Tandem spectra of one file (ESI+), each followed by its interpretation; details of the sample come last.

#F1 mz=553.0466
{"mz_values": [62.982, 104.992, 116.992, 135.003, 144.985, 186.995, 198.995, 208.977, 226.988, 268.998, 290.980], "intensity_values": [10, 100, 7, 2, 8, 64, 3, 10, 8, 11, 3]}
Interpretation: Not annotated. RT = 965 s

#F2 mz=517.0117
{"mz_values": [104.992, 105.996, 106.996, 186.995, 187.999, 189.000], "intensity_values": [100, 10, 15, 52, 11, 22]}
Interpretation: No confident match or formula. RT = 987 s

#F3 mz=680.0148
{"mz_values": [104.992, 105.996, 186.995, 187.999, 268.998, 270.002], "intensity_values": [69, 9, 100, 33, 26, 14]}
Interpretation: No confident match or formula. RT = 956 s

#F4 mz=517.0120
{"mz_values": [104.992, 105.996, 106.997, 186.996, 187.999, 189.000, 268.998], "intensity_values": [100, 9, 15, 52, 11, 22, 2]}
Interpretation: Unknown. RT = 957 s

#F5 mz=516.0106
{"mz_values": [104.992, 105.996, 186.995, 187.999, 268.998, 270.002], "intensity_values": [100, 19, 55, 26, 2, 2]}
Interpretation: Unknown. RT = 954 s

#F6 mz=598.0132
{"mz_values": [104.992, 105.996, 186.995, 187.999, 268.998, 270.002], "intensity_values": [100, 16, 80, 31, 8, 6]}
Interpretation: No confident match or formula. RT = 947 s

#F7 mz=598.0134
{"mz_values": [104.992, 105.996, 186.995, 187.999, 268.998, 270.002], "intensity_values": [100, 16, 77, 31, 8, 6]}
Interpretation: Unknown. RT = 956 s

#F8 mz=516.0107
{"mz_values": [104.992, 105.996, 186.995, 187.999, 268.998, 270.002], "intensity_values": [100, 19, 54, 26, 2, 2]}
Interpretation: No confident match or formula. RT = 945 s

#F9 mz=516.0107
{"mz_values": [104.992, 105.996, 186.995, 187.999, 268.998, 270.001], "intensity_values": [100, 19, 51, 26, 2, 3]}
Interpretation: Unknown. RT = 962 s

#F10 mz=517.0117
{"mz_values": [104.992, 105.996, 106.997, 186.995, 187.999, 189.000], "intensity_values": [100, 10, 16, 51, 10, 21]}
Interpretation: Unassigned. RT = 965 s

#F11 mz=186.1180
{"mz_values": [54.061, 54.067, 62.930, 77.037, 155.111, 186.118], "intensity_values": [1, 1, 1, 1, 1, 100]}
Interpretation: No confident match or formula. RT = 964 s

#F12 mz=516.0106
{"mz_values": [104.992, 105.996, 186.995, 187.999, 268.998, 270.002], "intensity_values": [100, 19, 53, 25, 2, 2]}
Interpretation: Not annotated. RT = 991 s

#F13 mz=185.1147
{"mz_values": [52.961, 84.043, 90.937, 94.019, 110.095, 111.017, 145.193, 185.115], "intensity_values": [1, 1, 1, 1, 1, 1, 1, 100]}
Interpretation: Unassigned. RT = 989 s

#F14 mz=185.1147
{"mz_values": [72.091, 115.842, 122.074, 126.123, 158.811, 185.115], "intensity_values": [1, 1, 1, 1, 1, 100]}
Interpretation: Unassigned. RT = 955 s

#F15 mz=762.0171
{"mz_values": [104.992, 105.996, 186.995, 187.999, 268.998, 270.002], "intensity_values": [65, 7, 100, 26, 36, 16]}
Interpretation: No confident match or formula. RT = 949 s

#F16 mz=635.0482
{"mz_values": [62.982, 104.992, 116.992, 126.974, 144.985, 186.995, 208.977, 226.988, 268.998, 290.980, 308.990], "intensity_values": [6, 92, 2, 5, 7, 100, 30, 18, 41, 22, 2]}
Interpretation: Unassigned. RT = 961 s

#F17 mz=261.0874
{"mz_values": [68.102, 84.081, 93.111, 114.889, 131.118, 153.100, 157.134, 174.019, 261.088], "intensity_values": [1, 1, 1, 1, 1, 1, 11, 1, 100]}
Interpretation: C8H18N2O4S, seen as [M+Na]+; assigned to 4-(2-Hydroxyethyl)-1-piperazineethanesulfonic acid, O=S(=O)(O)CCN1CCN(CCO)CC1. Class: Diazinanes. RT = 982 s.
Chance of each structure for C8H18N2O4S [M+Na]+: 4-(2-Hydroxyethyl)-1-piperazineethanesulfonic acid, O=S(=O)(O)CCN1CCN(CCO)CC1 0.95 | something else 0.05

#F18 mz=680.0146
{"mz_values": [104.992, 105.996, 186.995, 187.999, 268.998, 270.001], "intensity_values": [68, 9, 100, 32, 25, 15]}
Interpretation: No confident match or formula. RT = 985 s

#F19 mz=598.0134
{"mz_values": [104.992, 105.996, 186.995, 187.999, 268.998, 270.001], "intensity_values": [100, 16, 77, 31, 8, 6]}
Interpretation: Unknown. RT = 963 s

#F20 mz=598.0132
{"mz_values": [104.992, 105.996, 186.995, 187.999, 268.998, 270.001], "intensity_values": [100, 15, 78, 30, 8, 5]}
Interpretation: Not annotated. RT = 991 s

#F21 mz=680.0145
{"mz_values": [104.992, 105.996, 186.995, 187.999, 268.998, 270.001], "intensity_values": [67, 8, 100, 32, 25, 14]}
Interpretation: Unassigned. RT = 992 s

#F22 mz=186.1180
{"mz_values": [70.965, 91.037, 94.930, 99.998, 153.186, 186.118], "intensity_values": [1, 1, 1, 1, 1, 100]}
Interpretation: No annotation. RT = 951 s

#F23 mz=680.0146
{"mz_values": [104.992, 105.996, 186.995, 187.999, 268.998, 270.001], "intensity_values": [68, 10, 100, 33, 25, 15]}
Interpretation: No annotation. RT = 963 s

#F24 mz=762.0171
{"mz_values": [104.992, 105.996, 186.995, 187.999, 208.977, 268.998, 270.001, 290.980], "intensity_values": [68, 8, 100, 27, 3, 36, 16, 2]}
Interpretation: No confident match or formula. RT = 963 s

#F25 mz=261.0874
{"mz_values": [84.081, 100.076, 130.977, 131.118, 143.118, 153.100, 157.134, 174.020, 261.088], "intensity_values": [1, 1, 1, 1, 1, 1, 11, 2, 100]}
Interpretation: C8H18N2O4S, seen as [M+Na]+; assigned to 4-(2-Hydroxyethyl)-1-piperazineethanesulfonic acid, O=S(=O)(O)CCN1CCN(CCO)CC1. Class: Diazinanes. RT = 990 s.
Chance of each structure for C8H18N2O4S [M+Na]+: 4-(2-Hydroxyethyl)-1-piperazineethanesulfonic acid, O=S(=O)(O)CCN1CCN(CCO)CC1 0.96 | something else 0.04

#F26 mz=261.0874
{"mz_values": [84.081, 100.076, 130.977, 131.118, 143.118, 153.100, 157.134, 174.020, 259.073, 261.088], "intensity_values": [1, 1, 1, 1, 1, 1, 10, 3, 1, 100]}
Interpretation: C8H18N2O4S, seen as [M+Na]+; assigned to 4-(2-Hydroxyethyl)-1-piperazineethanesulfonic acid, O=S(=O)(O)CCN1CCN(CCO)CC1. Class: Diazinanes. RT = 969 s.
Chance of each structure for C8H18N2O4S [M+Na]+: 4-(2-Hydroxyethyl)-1-piperazineethanesulfonic acid, O=S(=O)(O)CCN1CCN(CCO)CC1 0.96 | something else 0.04

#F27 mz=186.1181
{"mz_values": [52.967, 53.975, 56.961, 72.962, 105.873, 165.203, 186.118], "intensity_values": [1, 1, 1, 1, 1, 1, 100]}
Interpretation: Unknown. RT = 958 s

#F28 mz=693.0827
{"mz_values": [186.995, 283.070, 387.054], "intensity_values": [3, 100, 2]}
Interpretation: No annotation. RT = 988 s

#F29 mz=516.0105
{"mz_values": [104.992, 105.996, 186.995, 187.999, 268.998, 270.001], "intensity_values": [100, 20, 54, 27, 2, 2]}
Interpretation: Unknown. RT = 970 s

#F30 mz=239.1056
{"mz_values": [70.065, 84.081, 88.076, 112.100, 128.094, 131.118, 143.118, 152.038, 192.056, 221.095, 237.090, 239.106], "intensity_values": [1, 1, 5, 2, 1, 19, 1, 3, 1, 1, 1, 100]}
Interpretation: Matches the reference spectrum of 4-(2-Hydroxyethyl)-1-piperazineethanesulfonic acid. Formula C8H18N2O4S, ion [M+H]+, structure O=S(=O)([O-])CCN1CC[NH+](CCO)CC1. Compound class: Organoheterocyclic compounds / Diazinanes. RT = 981 s

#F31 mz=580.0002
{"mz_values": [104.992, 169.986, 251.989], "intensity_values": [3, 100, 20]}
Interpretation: No confident match or formula. RT = 944 s

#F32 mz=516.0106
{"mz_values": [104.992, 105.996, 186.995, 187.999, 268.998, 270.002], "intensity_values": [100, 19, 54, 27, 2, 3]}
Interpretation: No confident match or formula. RT = 983 s

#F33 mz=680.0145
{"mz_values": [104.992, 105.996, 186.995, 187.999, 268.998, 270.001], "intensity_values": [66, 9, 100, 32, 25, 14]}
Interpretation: Not annotated. RT = 948 s

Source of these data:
Sample origin: Mus musculus
MS platform: Thermo Exactive Plus Orbitrap
Run details: material: bone marrow-derived macrophages; method: HILIC, positive mode; treatment: medium control (no LPS, complete medium); genotype: wild type; time: 9 h; chromatography: HILIC; XBridge BEH Amide (150 x 2.1mm, 2.5um)
Project: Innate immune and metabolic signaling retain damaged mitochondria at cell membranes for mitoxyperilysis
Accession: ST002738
